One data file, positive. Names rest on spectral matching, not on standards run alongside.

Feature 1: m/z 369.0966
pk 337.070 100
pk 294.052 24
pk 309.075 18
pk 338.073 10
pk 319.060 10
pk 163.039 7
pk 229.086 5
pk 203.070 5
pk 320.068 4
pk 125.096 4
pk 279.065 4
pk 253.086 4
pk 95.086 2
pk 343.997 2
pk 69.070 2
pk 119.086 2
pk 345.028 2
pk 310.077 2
Ion C20H17O7+, likely [M+H]+ of C20H16O7; structure open. Estimated probability 0.92. Elutes at 8.2 min.
Ranked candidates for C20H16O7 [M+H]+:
COC(=O)c1cc(C)cc(OC)c1C1=C(O)C(=O)c2c(O)cccc2C1=O (in silico), p=0.19
CCc1cc(O)c(C2=C(O)C(=O)c3c(O)cccc3C2=O)c(C(=O)OC)c1, p=0.05
something else, p=0.76
Peaks:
m/z 163.039 C9H7O3+
m/z 203.070 C12H11O3+
m/z 229.086 C14H13O3+
m/z 294.052 C17H10O5+•
m/z 309.075 C18H13O5+ loss of C2H4O2
m/z 319.060 C19H11O5+ loss of CH6O2
m/z 337.070 C19H13O6+ loss of CH4O

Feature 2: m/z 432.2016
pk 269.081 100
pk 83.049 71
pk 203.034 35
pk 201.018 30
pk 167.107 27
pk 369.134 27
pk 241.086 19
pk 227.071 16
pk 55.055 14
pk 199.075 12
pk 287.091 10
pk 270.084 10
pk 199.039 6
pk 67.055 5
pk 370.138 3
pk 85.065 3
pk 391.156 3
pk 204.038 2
Ion C23H30NO7+, likely [M+NH4]+ of C23H26O7; structure open. Class: Coumarins and derivatives. Estimated probability 1.00. Elutes at 8.3 min.
Ranked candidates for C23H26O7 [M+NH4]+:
CC=C(C)C(=O)OC(COc1c2occc2cc2ccc(=O)oc12)C(C)(C)OCC (in silico), p=0.17
something else, p=0.83
Peaks:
m/z 55.055 C4H7+
m/z 67.055 C5H7+
m/z 83.049 C5H7O+
m/z 167.107 C10H15O2+
m/z 199.039 C12H7O3+
m/z 199.075 C13H11O2+
m/z 203.034 C11H7O4+
m/z 227.071 C14H11O3+
m/z 241.086 C15H13O3+
m/z 269.081 C16H13O4+
m/z 287.091 C16H15O5+
m/z 369.134 C21H21O6+ loss of C2H9NO

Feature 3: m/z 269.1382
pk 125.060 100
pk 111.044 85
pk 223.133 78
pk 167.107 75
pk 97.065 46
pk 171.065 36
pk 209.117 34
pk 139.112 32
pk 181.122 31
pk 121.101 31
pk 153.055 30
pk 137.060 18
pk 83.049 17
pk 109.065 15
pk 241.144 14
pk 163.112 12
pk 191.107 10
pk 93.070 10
The ion is C14H21O5+. Estimated probability 1.00. Elutes at 8.5 min.
Peaks:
m/z 83.049 C5H7O+
m/z 93.070 C7H9+
m/z 97.065 C6H9O+
m/z 109.065 C7H9O+
m/z 111.044 C6H7O2+
m/z 121.101 C9H13+
m/z 125.060 C7H9O2+
m/z 137.060 C8H9O2+
m/z 139.112 C9H15O+
m/z 153.055 C8H9O3+
m/z 163.112 C11H15O+
m/z 167.107 C10H15O2+
m/z 171.065 C8H11O4+ loss of C6H10O
m/z 181.122 C11H17O2+ loss of C3H4O3
m/z 191.107 C12H15O2+ loss of C2H6O3
m/z 209.117 C12H17O3+ loss of C2H4O2
m/z 223.133 C13H19O3+ loss of CH2O2
m/z 241.144 C13H21O4+ loss of CO

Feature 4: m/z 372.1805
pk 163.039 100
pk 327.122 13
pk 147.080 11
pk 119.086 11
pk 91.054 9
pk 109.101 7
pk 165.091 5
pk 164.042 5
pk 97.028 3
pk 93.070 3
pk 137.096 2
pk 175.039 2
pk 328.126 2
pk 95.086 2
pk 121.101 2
The ion is C21H26NO5+. Class: Coumarins and derivatives. Estimated probability 0.98. Elutes at 8.2 min.
Peaks:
m/z 91.054 C7H7+
m/z 109.101 C8H13+
m/z 119.086 C9H11+
m/z 147.080 C10H11O+
m/z 163.039 C9H7O3+
m/z 165.091 C10H13O2+
m/z 327.122 C19H19O5+ loss of C2H7N

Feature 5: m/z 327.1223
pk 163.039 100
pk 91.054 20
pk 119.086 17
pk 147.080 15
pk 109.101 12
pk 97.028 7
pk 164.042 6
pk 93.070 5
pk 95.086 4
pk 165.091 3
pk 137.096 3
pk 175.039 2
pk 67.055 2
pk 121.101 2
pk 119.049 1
[M+H]+ of 7-[(E)-3-methyl-4-(4-methyl-5-oxo-2H-furan-2-yl)but-2-enoxy]chromen-2-one (C19H18O5); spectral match. CC(=CCOc1ccc2ccc(=O)oc2c1)CC1C=C(C)C(=O)O1. Class: Phenylpropanoids and polyketides / Coumarins and derivatives. Elutes at 8.2 min.
Peaks:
m/z 67.055 C5H7+
m/z 91.054 C7H7+
m/z 93.070 C7H9+
m/z 95.086 C7H11+
m/z 97.028 C5H5O2+
m/z 109.101 C8H13+
m/z 119.049 C8H7O+
m/z 119.086 C9H11+
m/z 121.101 C9H13+
m/z 137.096 C9H13O+
m/z 147.080 C10H11O+
m/z 163.039 C9H7O3+
m/z 165.091 C10H13O2+
m/z 175.039 C10H7O3+

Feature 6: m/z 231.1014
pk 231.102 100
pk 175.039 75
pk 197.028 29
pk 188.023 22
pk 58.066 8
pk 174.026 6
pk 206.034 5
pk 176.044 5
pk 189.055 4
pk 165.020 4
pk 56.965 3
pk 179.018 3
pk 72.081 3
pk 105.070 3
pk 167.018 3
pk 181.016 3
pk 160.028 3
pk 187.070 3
Ion C14H15O3+, likely [M+H]+ of C14H14O3; structure open. Estimated probability 0.90. Elutes at 8.3 min.
Ranked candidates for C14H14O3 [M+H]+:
Demethylsuberosin, CC(C)=CCc1cc2ccc(=O)oc2cc1O, p=0.11
2,2-dimethyl-3,4-dihydropyrano[3,2-c]isochromen-6-one, CC1(C)CCc2oc(=O)c3ccccc3c2O1, p=0.04
something else, p=0.85
Peaks:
m/z 105.070 C8H9+
m/z 175.039 C10H7O3+ loss of C4H8
m/z 189.055 C11H9O3+ loss of C3H6
m/z 231.102 C14H15O3+ precursor

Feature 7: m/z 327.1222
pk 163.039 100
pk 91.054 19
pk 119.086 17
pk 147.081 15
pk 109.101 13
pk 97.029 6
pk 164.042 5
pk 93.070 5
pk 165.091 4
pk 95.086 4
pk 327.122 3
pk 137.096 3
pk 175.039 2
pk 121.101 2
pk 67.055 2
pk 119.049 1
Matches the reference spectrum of 7-[(E)-3-methyl-4-(4-methyl-5-oxo-2H-furan-2-yl)but-2-enoxy]chromen-2-one. Formula C19H18O5, ion [M+H]+, structure CC(=CCOc1ccc2ccc(=O)oc2c1)CC1C=C(C)C(=O)O1. Class: Phenylpropanoids and polyketides > Coumarins and derivatives. Elutes at 8.4 min.
Peaks:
m/z 67.055 C5H7+
m/z 91.054 C7H7+
m/z 93.070 C7H9+
m/z 95.086 C7H11+
m/z 97.029 C5H5O2+
m/z 109.101 C8H13+
m/z 119.049 C8H7O+
m/z 119.086 C9H11+
m/z 121.101 C9H13+
m/z 137.096 C9H13O+
m/z 147.081 C10H11O+
m/z 163.039 C9H7O3+
m/z 165.091 C10H13O2+
m/z 175.039 C10H7O3+
m/z 327.122 C19H19O5+ precursor

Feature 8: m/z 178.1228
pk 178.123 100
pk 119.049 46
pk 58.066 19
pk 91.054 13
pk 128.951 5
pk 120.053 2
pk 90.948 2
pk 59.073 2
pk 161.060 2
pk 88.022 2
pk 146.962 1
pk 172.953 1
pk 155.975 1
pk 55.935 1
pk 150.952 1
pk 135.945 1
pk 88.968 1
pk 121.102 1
The ion is C11H16NO+. Estimated probability 1.00. Elutes at 8.7 min.
Ranked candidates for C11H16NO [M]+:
(3-formylphenyl)methyl-trimethylazanium, C[N+](C)(C)Cc1cccc(C=O)c1, p=0.34
(2-formylphenyl)methyl-trimethylazanium, C[N+](C)(C)Cc1ccccc1C=O, p=0.27
trimethyl(phenacyl)azanium, C[N+](C)(C)CC(=O)c1ccccc1, p=0.16
(4-formylphenyl)methyl-trimethylazanium, C[N+](C)(C)Cc1ccc(C=O)cc1, p=0.04
something else, p=0.19
Peaks:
m/z 58.066 C3H8N+
m/z 91.054 C7H7+ loss of C4H9NO
m/z 119.049 C8H7O+ loss of C3H9N
m/z 178.123 C11H16NO+ precursor

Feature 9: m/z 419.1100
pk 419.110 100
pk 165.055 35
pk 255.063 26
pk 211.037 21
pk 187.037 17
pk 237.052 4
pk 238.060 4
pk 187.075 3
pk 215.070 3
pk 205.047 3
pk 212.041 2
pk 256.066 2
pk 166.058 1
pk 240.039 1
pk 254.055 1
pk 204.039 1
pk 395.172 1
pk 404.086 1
The ion is C22H20NaO7+. Class: Azaphilones. Estimated probability 0.98. Elutes at 8.0 min.
Peaks:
m/z 165.055 C9H9O3+
m/z 187.037 C9H8NaO3+
m/z 187.075 C12H11O2+
m/z 205.047 C9H10NaO4+
m/z 211.037 C11H8NaO3+
m/z 215.070 C13H11O3+
m/z 237.052 C13H10NaO3+
m/z 238.060 C13H11NaO3+•
m/z 255.063 C13H12NaO4+
m/z 419.110 C22H20NaO7+ precursor

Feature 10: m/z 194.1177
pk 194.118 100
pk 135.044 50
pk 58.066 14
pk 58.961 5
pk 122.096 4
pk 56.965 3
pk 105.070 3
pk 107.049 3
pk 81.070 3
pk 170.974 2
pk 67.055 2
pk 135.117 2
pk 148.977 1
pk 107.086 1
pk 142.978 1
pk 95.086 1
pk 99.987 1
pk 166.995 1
The ion is C11H16NO2+. Estimated probability 1.00. Elutes at 8.1 min.
Ranked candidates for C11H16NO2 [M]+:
(4-carboxyphenyl)methyl-trimethylazanium, C[N+](C)(C)Cc1ccc(C(=O)O)cc1, p=0.30
something else, p=0.70
Peaks:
m/z 58.066 C3H8N+
m/z 81.070 C6H9+
m/z 105.070 C8H9+ loss of C3H7NO2
m/z 107.049 C7H7O+ loss of C4H9NO
m/z 122.096 C8H12N+ loss of C3H4O2
m/z 135.044 C8H7O2+ loss of C3H9N
m/z 194.118 C11H16NO2+ precursor

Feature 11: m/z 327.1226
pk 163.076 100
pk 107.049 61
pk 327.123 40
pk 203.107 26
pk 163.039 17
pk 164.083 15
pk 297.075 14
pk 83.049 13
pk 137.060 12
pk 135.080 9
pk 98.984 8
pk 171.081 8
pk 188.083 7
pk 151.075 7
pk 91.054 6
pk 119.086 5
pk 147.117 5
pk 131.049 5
Ion formula probably C19H19O5+. Possibly formed in the source. Estimated probability 0.80. Elutes at 8.7 min.
Peaks:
m/z 83.049 C5H7O+
m/z 91.054 C7H7+
m/z 107.049 C7H7O+
m/z 119.086 C9H11+
m/z 131.049 C9H7O+
m/z 135.080 C9H11O+
m/z 137.060 C8H9O2+
m/z 147.117 C11H15+
m/z 151.075 C9H11O2+
m/z 163.039 C9H7O3+
m/z 163.076 C10H11O2+
m/z 164.083 C10H12O2+•
m/z 171.081 C12H11O+
m/z 203.107 C13H15O2+
m/z 297.075 C17H13O5+ loss of C2H6
m/z 327.123 C19H19O5+ precursor

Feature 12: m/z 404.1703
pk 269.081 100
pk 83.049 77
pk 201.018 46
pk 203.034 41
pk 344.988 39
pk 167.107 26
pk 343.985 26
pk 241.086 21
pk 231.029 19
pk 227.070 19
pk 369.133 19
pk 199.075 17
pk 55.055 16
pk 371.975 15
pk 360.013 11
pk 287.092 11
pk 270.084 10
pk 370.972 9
C21H22O7, [M+NH4]+: [3-hydroxy-3-methyl-1-(7-oxofuro[3,2-g]chromen-9-yl)oxybutan-2-yl] (Z)-2-methylbut-2-enoate or an isomer (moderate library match). CC=C(C)C(=O)OC(COc1c2occc2cc2ccc(=O)oc12)C(C)(C)O Ambiguous: [3-hydroxy-2-methyl-4-(7-oxofuro[3,2-g]chromen-9-yl)oxybutan-2-yl] (Z)-2-methylbut-2-enoate (CC=C(C)C(=O)OC(C)(C)C(O)COc1c2occc2cc2ccc(=O)oc12) fits too. (Phenylpropanoids and polyketides / Coumarins and derivatives). Elutes at 8.5 min.
Peaks:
m/z 55.055 C4H7+
m/z 83.049 C5H7O+
m/z 167.107 C10H15O2+
m/z 199.075 C13H11O2+
m/z 203.034 C11H7O4+
m/z 227.070 C14H11O3+
m/z 241.086 C15H13O3+
m/z 269.081 C16H13O4+
m/z 287.092 C16H15O5+
m/z 369.133 C21H21O6+ loss of H2O + NH3

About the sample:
Acquired on: Q-Exactive plus
Preparation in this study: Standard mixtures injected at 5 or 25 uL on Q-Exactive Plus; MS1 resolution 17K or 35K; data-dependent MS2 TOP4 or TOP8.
Dose: concentration level 1
Run type: standard
Material: NIH standard mixture
Method: MS1 resolution 17K, TOP8
Data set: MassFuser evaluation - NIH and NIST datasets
